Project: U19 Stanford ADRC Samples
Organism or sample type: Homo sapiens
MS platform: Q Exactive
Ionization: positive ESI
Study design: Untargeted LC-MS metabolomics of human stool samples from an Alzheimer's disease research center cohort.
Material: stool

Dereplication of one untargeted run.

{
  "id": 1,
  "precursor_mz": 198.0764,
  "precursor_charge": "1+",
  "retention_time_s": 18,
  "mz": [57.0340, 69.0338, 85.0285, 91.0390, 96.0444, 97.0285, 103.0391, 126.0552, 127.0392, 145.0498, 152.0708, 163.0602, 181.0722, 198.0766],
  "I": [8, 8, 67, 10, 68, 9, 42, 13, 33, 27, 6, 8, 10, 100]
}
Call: C9H12NO4+ fits the precursor and fragments; [M+H]+ of C9H11NO4. Structure not assigned.
Peak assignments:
m/z 57.0340 C3H5O+ (C6H7NO3 lost)
m/z 69.0338 C4H5O+ (C5H7NO3 lost)
m/z 85.0285 C4H5O2+ (C5H7NO2 lost)
m/z 91.0390 C3H7O3+ (C6H5NO lost)
m/z 96.0444 C5H6NO+ (C4H6O3 lost)
m/z 97.0285 C5H5O2+ (C4H7NO2 lost)
m/z 103.0391 C4H7O3+ (C5H5NO lost)
m/z 126.0552 C6H8NO2+ (C3H4O2 lost)
m/z 127.0392 C6H7O3+ (C3H5NO lost)
m/z 145.0498 C6H9O4+ (C3H3N lost)
m/z 152.0708 C8H10NO2+ (CH2O2 lost)
m/z 198.0766 precursor

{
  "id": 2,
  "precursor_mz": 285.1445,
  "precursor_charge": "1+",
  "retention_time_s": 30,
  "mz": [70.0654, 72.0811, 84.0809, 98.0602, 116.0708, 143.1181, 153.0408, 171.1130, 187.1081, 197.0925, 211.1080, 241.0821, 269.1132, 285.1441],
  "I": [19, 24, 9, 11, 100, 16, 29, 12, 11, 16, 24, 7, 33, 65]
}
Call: C13H21N2O5+; most likely C13H20N2O5 as [M+H]+. No structure assigned. Class: Carboxylic acids and derivatives.
Peak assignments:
m/z 70.0654 C4H8N+
m/z 72.0811 C4H10N+
m/z 84.0809 C5H10N+
m/z 98.0602 C5H8NO+ (C8H13NO4 lost)
m/z 116.0708 C5H10NO2+ (C8H11NO3 lost)
m/z 143.1181 C7H15N2O+ (C6H6O4 lost)
m/z 171.1130 C8H15N2O2+ (C5H6O3 lost)
m/z 187.1081 C8H15N2O3+ (C5H6O2 lost)
m/z 197.0925 C9H13N2O3+ (C4H8O2 lost)
m/z 211.1080 C10H15N2O3+ (C3H6O2 lost)
m/z 241.0821 C10H13N2O5+ (C3H8 lost)
m/z 269.1132 C12H17N2O5+ (CH4 lost)
m/z 285.1441 precursor

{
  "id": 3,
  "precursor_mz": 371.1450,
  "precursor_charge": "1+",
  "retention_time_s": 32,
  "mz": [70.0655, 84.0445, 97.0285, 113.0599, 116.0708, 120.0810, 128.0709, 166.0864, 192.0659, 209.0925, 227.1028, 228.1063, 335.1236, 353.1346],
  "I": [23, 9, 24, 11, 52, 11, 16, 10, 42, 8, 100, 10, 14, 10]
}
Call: The ion is C16H23N2O8+. Class: Carboxylic acids and derivatives.
Peak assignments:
m/z 70.0655 C4H8N+
m/z 84.0445 C4H6NO+
m/z 97.0285 C5H5O2+
m/z 113.0599 C6H9O2+
m/z 116.0708 C5H10NO2+
m/z 120.0810 C8H10N+
m/z 128.0709 C6H10NO2+
m/z 166.0864 C9H12NO2+
m/z 192.0659 C10H10NO3+ (C6H13NO5 lost)
m/z 209.0925 C10H13N2O3+ (C6H10O5 lost)
m/z 227.1028 C10H15N2O4+ (C6H8O4 lost)
m/z 335.1236 C16H19N2O6+ (2 H2O lost)
m/z 353.1346 C16H21N2O7+ (H2O lost)
